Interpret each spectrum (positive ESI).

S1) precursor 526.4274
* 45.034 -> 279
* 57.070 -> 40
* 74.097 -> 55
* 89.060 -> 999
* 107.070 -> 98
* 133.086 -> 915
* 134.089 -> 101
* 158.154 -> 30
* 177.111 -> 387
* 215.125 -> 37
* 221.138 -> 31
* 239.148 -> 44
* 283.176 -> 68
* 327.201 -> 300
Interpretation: C27H60NO8+; most likely C27H56O8 as [M+NH4]+. No structure assigned. (p = 0.96). Retention time: 775 s.
Peak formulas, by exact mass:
  327.201 C14H31O8+ (C13H29N lost)
  283.176 C12H27O7+
  239.148 C10H23O6+
  107.070 C4H11O3+
  57.070 C4H9+
  45.034 C2H5O+
Possible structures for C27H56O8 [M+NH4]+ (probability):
  CCCCCCCCCCCCCOCCOCCOCCOCCOCCOCCOCCO, p=19%
  CCCCCCCCCCCC(C)OCCOCCOCCOCCOCCOCCOCCO (in silico), p=10%
  none of these, p=71%

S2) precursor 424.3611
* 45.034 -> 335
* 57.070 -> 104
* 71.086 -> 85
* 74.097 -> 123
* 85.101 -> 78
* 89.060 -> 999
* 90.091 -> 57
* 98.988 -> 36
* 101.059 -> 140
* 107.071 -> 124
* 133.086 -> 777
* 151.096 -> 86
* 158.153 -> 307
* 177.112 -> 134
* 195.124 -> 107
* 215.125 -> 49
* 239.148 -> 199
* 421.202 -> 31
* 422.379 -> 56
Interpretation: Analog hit: Laureth-5 | CCCCCCCCCCCCOCCOCCOCCOCCOCCO | [M+H]+ | delta +17.0265 | +H3N. That gives C22H50NO6+. The link is tentative. Retention time: 778 s.
Peak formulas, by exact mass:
  239.148 C10H23O6+ (C12H27N lost)
  195.124 C8H19O5+
  151.096 C6H15O4+
  90.091 C4H12NO+
  85.101 C6H13+
  74.097 C4H12N+
  71.086 C5H11+
  57.070 C4H9+
  45.034 C2H5O+

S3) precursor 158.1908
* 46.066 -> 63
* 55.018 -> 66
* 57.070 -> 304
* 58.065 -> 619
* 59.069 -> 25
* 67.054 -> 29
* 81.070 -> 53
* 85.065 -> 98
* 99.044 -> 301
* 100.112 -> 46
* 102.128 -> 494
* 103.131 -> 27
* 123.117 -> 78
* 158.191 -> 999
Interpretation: Ion formula C10H24N+; adduct and structure open. (p = 1.00). Retention time: 783 s.
Peak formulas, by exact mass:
  158.191 C10H24N+ precursor
  102.128 C6H16N+ (C4H8 lost)
  100.112 C6H14N+ (C4H10 lost)
  58.065 C3H8N+ (C7H16 lost)
  57.070 C4H9+ (C6H15N lost)
  46.066 C2H8N+ (C8H16 lost)
Possible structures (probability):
  dibutyl(dimethyl)azanium, CCCC[N+](C)(C)CCCC as [M]+, p=30%
  N-butyl-N-ethylbutan-1-amine, CCCCN(CC)CCCC as [M+H]+, p=5%
  none of these, p=65%

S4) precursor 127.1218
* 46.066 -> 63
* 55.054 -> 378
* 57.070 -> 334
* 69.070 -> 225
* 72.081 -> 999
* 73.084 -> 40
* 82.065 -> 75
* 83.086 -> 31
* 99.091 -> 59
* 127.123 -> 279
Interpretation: C7H15N2+; most likely C7H14N2 as [M+H]+. No structure assigned. (p = 0.95). Retention time: 797 s.
Peak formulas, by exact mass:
  127.123 C7H15N2+ precursor
  99.091 C5H11N2+ (C2H4 lost)
  82.065 C5H8N+ (C2H7N lost)
  72.081 C4H10N+ (C3H5N lost)
  69.070 C5H9+ (C2H6N2 lost)
  57.070 C4H9+ (C3H6N2 lost)
  55.054 C4H7+ (C3H8N2 lost)
  46.066 C2H8N+ (C5H7N lost)
Possible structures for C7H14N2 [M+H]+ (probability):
  N'-butyl-N-ethylmethanediimine, CCCCN=C=NCC, p=6%
  CCN=C=NCC(C)C (in silico), p=6%
  N-butan-2-ylidene-N'-ethylmethanimidamide, CCN=CN=C(C)CC, p=3%
  N'-tert-butyl-N-ethylmethanediimine, CCN=C=NC(C)(C)C, p=3%
  none of these, p=82%

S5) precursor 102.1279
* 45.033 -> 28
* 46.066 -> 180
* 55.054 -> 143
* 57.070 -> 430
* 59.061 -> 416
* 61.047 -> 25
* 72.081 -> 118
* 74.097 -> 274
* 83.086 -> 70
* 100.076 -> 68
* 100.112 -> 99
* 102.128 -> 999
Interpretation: C6H16N+; most likely C6H15N as [M+H]+. No structure assigned. Class: Organonitrogen compounds. (p = 0.98). Retention time: 826 s.
Peak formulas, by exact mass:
  102.128 C6H16N+ precursor
  74.097 C4H12N+ (C2H4 lost)
  72.081 C4H10N+ (C2H6 lost)
  57.070 C4H9+ (C2H7N lost)
  55.054 C4H7+ (C2H9N lost)
  46.066 C2H8N+ (C4H8 lost)
Possible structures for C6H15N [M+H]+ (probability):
  N,N-dimethylbutylamine, CCCCN(C)C, p=7%
  hexylamine, CCCCCCN, p=5%
  none of these, p=88%

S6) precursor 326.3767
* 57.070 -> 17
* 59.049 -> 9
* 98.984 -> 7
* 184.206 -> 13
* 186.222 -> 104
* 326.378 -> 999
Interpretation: Ion formula C22H48N+; adduct and structure open. (p = 1.00). Retention time: 829 s.
Peak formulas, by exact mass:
  326.378 C22H48N+ precursor
  186.222 C12H28N+ (C10H20 lost)
  184.206 C12H26N+ (C10H22 lost)
  57.070 C4H9+

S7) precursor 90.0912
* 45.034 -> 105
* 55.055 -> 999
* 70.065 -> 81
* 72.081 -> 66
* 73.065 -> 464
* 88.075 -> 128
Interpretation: Ion formula C4H12NO+; adduct and structure open. (p = 1.00). Retention time: 942 s.
Peak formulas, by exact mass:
  73.065 C4H9O+ (NH3 lost)
  72.081 C4H10N+ (H2O lost)
  55.055 C4H7+ (H2O + NH3 lost)
  45.034 C2H5O+ (C2H7N lost)

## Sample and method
Species: Taonia atomaria
Instrument: LCMS-qTOF
Preparation in this study: Algal surface extracted for 5 s in methanol; analysed by LC-qTOF mass spectrometry.
Extract: methanol, 5 s surface dip
Material: algal surface extract
Dataset: Taonia atomaria EMPREINTES project
MassIVE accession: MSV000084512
